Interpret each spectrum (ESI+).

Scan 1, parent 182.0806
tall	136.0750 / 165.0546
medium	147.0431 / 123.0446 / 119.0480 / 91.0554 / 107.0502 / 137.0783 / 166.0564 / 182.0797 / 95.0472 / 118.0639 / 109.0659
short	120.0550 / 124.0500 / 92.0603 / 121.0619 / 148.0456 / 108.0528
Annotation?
Composition C9H12NO3+; not identified further. Likely class: Carboxylic acids and derivatives. (p = 1.00). It comes off at 73 s.
Peaks:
  182.0797 = precursor
  165.0546 = C9H9O3+
  147.0431 = C9H7O2+
  136.0750 = C8H10NO+
  123.0446 = C7H7O2+
  119.0480 = C8H7O+
  118.0639 = C8H8N+

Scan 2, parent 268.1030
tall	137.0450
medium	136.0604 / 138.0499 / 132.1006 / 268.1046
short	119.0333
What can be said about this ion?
Likely formula C10H13N5O4 ([M+H]+, ion C10H14N5O4+). Likely class: Purine nucleosides. (p = 0.96). It comes off at 75 s.
Peaks:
  268.1046 = precursor
  137.0450 = C5H5N4O+

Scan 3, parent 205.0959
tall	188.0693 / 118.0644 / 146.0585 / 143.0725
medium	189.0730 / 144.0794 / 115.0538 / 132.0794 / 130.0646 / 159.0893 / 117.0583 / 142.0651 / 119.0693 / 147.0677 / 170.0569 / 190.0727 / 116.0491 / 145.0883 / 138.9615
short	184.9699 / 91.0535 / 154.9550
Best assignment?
Tryptophan, C11H12N2O2, [M+H]+, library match (level 2). SMILES NC(Cc1c[nH]c2ccccc12)C(=O)O. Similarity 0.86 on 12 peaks. It comes off at 149 s.
Peaks:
  188.0693 = C11H10NO2+
  146.0585 = C9H8NO+
  144.0794 = C10H10N+
  143.0725 = C10H9N+•
  142.0651 = C10H8N+
  132.0794 = C9H10N+
  130.0646 = C9H8N+ indolylmethyl (quinolinium)
  118.0644 = C8H8N+
  115.0538 = C9H7+
  91.0535 = C7H7+

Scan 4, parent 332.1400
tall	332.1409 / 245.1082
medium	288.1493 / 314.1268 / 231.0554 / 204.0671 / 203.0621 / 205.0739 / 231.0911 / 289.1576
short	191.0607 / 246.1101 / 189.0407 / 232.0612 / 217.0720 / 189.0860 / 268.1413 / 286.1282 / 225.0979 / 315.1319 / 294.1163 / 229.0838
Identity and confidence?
Likely formula C17H18FN3O3 ([M+H]+, ion C17H19FN3O3+). (p = 0.98). It comes off at 289 s.
Peaks:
  332.1409 = precursor
  288.1493 = C16H19FN3O+
  231.0554 = C12H8FN2O2+
  205.0739 = C11H11NO3+•
  204.0671 = C14H8N2+•
  203.0621 = C11H8FN2O+
  191.0607 = C10H8FN2O+
  189.0407 = C10H7NO3+•

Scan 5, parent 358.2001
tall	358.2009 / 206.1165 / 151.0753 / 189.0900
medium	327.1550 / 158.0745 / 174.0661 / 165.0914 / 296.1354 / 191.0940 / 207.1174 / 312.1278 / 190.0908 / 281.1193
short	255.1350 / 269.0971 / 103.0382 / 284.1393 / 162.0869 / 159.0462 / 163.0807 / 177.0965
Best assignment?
[M+H]+ of C21H27NO4. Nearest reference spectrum Laudanosine, c1cc(OC)c(OC)cc1CC1c2cc(OC)c(OC)cc2CCN1C; the fit is partial, so an isomer is as likely. It comes off at 323 s.
Peaks:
  358.2009 = precursor
  206.1165 = C12H16NO2+
  189.0900 = C12H13O2+
  174.0661 = C11H10O2+•
  165.0914 = C10H13O2+
  151.0753 = C9H11O2+

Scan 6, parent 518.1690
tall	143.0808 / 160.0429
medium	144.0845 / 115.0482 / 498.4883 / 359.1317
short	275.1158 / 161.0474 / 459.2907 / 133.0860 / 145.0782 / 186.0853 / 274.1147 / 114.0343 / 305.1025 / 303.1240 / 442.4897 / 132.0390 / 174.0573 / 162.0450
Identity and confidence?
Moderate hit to piperacillin, CCN1CCN(C(=O)NC(C(=O)NC2C(=O)N3C2SC(C)(C)C3C(=O)O)c2ccccc2)C(=O)C1=O; C23H27N5O7S as [M+H]+. The formula is firmer than the structure. Compound class: Organic acids and derivatives > Carboxylic acids and derivatives. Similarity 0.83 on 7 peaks. It comes off at 388 s.
Peaks:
  274.1147 = C9H16N5O5+
  160.0429 = C6H10NO2S+
  143.0808 = C6H11N2O2+
  132.0390 = C3H6N3O3+

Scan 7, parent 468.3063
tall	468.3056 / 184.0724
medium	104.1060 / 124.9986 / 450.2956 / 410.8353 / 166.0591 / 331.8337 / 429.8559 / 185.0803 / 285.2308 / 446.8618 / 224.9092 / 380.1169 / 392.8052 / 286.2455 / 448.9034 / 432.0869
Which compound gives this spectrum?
[M+H]+ of LPC 14:0, C22H46NO7P (rule-based lipid annotation). It comes off at 515 s.
Peaks:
  468.3056 = precursor
  450.2956 = C22H45NO6P+
  185.0803 = C9H13O4+
  124.9986 = C2H6O4P+
  104.1060 = C5H14NO+

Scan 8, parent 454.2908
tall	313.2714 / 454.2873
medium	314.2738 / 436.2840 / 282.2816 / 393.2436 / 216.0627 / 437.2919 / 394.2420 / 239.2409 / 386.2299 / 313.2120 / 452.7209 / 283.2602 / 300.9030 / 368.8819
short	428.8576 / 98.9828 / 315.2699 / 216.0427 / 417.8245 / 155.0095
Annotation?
Fragments are those of a lysophosphatidylethanolamine. Mass fits LPE 16:0, C21H44NO7P, as [M+H]+. Branching and the place of the chain on the backbone are not determined. It comes off at 561 s.
Peaks:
  454.2873 = precursor
  436.2840 = C21H43NO6P+
  386.2299 = C16H37NO7P+
  313.2714 = C19H37O3+
  313.2120 = C14H34O5P+
  216.0627 = C5H15NO6P+
  98.9828 = H4O4P+

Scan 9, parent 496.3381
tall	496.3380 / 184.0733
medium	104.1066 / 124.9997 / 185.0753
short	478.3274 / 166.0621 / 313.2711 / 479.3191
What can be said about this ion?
Level 3: LPC 16:0 | C24H50NO7P | [M+H]+. It comes off at 571 s.
Peaks:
  496.3380 = precursor
  478.3274 = C24H49NO6P+
  166.0621 = C5H13NO3P+
  124.9997 = C2H6O4P+
  104.1066 = C5H14NO+

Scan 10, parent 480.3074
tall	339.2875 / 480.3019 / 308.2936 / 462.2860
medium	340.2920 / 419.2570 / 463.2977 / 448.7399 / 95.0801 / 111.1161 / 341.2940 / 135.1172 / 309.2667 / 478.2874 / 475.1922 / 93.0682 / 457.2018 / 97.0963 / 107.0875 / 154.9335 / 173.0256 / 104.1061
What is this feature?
Fragments are those of a lysophosphatidylethanolamine. Mass fits LPE 18:1, C23H46NO7P, as [M+H]+. The chain is known only by its carbons and double bonds. It comes off at 574 s.
Peaks:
  480.3019 = precursor
  419.2570 = C21H40O6P+
  339.2875 = C21H39O3+
  308.2936 = C20H38NO+
  135.1172 = C10H15+
  111.1161 = C8H15+

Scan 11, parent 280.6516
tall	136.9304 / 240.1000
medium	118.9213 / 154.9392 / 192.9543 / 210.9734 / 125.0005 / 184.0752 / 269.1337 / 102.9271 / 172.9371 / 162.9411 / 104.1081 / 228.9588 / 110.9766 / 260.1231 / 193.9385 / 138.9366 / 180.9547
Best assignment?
Unknown. It comes off at 574 s.

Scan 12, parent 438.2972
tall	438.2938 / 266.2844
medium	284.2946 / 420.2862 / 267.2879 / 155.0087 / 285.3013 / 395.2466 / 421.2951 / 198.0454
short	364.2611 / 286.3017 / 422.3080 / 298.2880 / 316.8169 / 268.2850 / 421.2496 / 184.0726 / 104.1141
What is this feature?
Likely formula C21H44NO6P ([M+H]+, ion C21H45NO6P+). Likely class: Glycerophospholipids. (p = 0.94). It comes off at 577 s.
Peaks:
  438.2938 = precursor
  420.2862 = C21H43NO5P+
  364.2611 = C18H39NO4P+
  284.2946 = C18H38NO+
  266.2844 = C18H36N+

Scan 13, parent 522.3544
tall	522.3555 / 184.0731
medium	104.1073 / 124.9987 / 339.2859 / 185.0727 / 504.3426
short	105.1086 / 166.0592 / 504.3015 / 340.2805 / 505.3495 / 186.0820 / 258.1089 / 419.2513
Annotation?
LPC 18:1, C26H52NO7P, [M+H]+; lysophosphatidylcholine by its class-specific fragments. The chain is known only by its carbons and double bonds. It comes off at 584 s.
Peaks:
  522.3555 = precursor
  504.3426 = C26H51NO6P+
  124.9987 = C2H6O4P+
  104.1073 = C5H14NO+

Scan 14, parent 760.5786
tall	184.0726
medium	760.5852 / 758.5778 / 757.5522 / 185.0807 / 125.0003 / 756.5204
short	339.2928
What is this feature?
Fragments are those of a phosphatidylcholine. Mass fits PC 34:1, C42H82NO8P, as [M+H]+. It comes off at 587 s.
Peaks:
  760.5852 = precursor
  185.0807 = C9H13O4+
  125.0003 = C2H6O4P+

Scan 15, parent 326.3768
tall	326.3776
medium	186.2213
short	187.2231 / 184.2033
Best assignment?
Didecyl-dimethylammonium, CCCCCCCCCC[N+](C)(C)CCCCCCCCCC or a close isomer (C22H48N, [M]+). Likely class: Organonitrogen compounds. (p = 0.96). It comes off at 606 s.
Chance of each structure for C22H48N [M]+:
  Didecyl-dimethylammonium, CCCCCCCCCC[N+](C)(C)CCCCCCCCCC 0.96
  not listed 0.04
Peaks:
  326.3776 = precursor
  186.2213 = C12H28N+

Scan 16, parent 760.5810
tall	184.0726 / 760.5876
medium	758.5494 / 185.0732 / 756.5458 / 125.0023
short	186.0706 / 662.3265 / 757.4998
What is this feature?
PC 34:1, C42H82NO8P, [M+H]+; phosphatidylcholine by its class-specific fragments. Only the total of carbons and double bonds is known. It comes off at 619 s.

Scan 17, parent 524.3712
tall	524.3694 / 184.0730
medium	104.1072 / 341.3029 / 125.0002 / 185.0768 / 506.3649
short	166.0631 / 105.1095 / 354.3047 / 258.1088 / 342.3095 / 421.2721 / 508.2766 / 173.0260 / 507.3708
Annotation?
LPC 18:0, C26H54NO7P, [M+H]+; lysophosphatidylcholine by its class-specific fragments. It comes off at 634 s.
Peaks:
  524.3694 = precursor
  341.3029 = C21H41O3+
  166.0631 = C5H13NO3P+
  125.0002 = C2H6O4P+
  104.1072 = C5H14NO+

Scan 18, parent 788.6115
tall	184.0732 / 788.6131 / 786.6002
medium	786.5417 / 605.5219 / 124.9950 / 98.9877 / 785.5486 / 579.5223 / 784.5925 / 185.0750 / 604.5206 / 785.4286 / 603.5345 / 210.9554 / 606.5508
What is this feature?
Level 3: PC 36:1 | C44H86NO8P | [M+H]+. Only the total of carbons and double bonds is known. It comes off at 634 s.
Peaks:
  788.6131 = precursor
  603.5345 = C39H71O4+

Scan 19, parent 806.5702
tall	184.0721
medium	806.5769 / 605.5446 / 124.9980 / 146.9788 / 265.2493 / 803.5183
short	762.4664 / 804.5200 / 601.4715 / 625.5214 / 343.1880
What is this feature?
Likely formula C46H80NO8P ([M+H]+, ion C46H81NO8P+). Likely class: Glycerophospholipids. (p = 0.91). It comes off at 646 s.
Peaks:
  806.5769 = precursor
  601.4715 = C38H66O3P+

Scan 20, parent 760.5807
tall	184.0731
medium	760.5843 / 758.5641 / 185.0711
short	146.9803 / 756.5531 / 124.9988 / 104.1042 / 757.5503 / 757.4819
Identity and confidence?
Likely formula C42H82NO8P ([M+H]+, ion C42H83NO8P+). (p = 0.95). It comes off at 650 s.

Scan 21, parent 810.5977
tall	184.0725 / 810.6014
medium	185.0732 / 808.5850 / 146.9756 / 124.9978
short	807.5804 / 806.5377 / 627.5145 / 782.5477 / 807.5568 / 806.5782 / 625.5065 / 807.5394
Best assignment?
PC 38:4, C46H84NO8P, [M+H]+; phosphatidylcholine by its class-specific fragments. It comes off at 651 s.

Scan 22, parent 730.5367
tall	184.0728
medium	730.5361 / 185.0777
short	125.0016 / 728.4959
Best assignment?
phosphatidylcholine; PC 32:2; C40H76NO8P; [M+H]+. It comes off at 658 s.

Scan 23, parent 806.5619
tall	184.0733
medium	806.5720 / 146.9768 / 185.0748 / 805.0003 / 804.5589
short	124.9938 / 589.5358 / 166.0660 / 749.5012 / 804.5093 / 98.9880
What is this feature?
Likely formula C46H80NO8P ([M+H]+, ion C46H81NO8P+). Likely class: Glycerophospholipids. (p = 0.90). It comes off at 659 s.

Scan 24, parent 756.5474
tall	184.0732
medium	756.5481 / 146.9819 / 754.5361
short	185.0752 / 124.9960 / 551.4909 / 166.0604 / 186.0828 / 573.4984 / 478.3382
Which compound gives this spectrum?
Likely formula C42H78NO8P ([M+H]+, ion C42H79NO8P+). Likely class: Glycerophospholipids. (p = 0.94). It comes off at 667 s.

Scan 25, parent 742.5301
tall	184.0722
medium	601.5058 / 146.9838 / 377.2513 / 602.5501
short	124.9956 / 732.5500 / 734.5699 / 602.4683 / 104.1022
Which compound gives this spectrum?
Composition C41H77NO8P+; not identified further. Likely class: Glycerophospholipids. (p = 0.99). It comes off at 668 s.
Peaks:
  602.5501 = C39H72NO3+
  146.9838 = C4H4O4P+

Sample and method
Organism: Homo sapiens
MS platform: maXis
Material: lung tissue
Extract: ethyl acetate:methanol:water 2:2:1
Method: LC-MS/MS, maXis
Clinical group: cystic fibrosis
Dataset: Cystic Fibrosis Lung Tissue
Tags: cystic fibrosis lung tissue human
